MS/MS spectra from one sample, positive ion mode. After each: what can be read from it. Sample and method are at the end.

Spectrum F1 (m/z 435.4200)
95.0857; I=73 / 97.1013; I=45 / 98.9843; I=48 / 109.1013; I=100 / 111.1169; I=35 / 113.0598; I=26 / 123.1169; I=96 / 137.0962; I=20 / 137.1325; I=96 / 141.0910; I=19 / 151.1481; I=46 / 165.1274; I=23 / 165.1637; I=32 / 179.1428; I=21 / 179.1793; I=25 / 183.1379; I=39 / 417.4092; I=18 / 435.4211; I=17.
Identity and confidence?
Composition C29H55O2+; not identified further. Confidence 0.93. Observed at 3147 s.
Fragment ions: 435.4211 = precursor; 417.4092 = C29H53O+ loss of H2O; 183.1379 = C11H19O2+; 179.1793 = C13H23+; 179.1428 = C12H19O+; 165.1637 = C12H21+; 165.1274 = C11H17O+; 151.1481 = C11H19+; 141.0910 = C8H13O2+; 137.1325 = C10H17+; 137.0962 = C9H13O+; 123.1169 = C9H15+; 113.0598 = C6H9O2+; 111.1169 = C8H15+; 109.1013 = C8H13+; 97.1013 = C7H13+; 95.0857 = C7H11+

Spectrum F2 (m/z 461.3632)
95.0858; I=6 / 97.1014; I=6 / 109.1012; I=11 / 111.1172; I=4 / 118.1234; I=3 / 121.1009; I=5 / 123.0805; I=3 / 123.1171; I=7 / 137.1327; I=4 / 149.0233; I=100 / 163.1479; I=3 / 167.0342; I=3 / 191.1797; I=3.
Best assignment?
Composition C29H49O4+; not identified further. Class: Benzene and substituted derivatives. Confidence 0.98. Observed at 3217 s.
Fragment ions: 149.0233 = C8H5O3+; 137.1327 = C10H17+; 123.1171 = C9H15+; 121.1009 = C9H13+; 111.1172 = C8H15+; 109.1012 = C8H13+; 97.1014 = C7H13+; 95.0858 = C7H11+

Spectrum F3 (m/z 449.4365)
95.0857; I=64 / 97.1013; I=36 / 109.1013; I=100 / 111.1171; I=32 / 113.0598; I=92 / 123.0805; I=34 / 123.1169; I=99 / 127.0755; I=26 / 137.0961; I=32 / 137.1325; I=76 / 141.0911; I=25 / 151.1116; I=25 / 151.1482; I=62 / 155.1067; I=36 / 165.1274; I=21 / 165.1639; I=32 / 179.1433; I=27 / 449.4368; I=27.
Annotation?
The ion is best explained as C30H57O2+. Observed at 3215 s.
Fragment ions: 449.4368 = precursor; 179.1433 = C12H19O+; 165.1639 = C12H21+; 165.1274 = C11H17O+; 155.1067 = C9H15O2+; 151.1482 = C11H19+; 151.1116 = C10H15O+; 141.0911 = C8H13O2+; 137.1325 = C10H17+; 137.0961 = C9H13O+; 127.0755 = C7H11O2+; 123.1169 = C9H15+; 123.0805 = C8H11O+; 113.0598 = C6H9O2+; 111.1171 = C8H15+; 109.1013 = C8H13+; 97.1013 = C7H13+; 95.0857 = C7H11+

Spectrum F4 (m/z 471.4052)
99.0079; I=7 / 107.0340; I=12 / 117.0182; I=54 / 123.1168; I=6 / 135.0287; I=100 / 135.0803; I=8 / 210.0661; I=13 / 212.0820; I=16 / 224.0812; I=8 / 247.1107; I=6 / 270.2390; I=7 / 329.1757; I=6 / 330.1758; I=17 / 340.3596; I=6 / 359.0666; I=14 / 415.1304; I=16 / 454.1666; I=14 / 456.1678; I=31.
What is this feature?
Likely formula C28H54O5 ([M+H]+, ion C28H55O5+). Confidence 0.90. Observed at 3164 s.
Fragment ions: 135.0803 = C9H11O+; 135.0287 = C4H7O5+; 123.1168 = C9H15+; 117.0182 = C4H5O4+; 107.0340 = C3H7O4+; 99.0079 = C4H3O3+

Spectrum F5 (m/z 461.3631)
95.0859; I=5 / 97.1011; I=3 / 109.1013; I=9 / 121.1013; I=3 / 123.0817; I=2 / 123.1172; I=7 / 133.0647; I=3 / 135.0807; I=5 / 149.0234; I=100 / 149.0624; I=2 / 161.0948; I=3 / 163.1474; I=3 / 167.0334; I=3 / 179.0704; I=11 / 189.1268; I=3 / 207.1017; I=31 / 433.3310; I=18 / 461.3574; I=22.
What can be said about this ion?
Composition C29H49O4+; not identified further. Class: Benzene and substituted derivatives. Confidence 0.96. Observed at 3153 s.
Fragment ions: 433.3310 = C27H45O4+ loss of C2H4; 207.1017 = C12H15O3+; 179.0704 = C10H11O3+; 149.0234 = C8H5O3+; 135.0807 = C9H11O+; 123.1172 = C9H15+; 109.1013 = C8H13+; 95.0859 = C7H11+

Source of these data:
Source: Homo sapiens
Instrument: LTQ Orbitrap Velos
Study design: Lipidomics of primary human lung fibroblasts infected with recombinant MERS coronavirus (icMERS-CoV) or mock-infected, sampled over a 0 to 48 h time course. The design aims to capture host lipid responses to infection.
Run details: material: primary lung fibroblasts; method: lipidomics LC-MS/MS, HSST3 column, positive mode; time: 0 h; treatment: icMERS-CoV infection
Dataset: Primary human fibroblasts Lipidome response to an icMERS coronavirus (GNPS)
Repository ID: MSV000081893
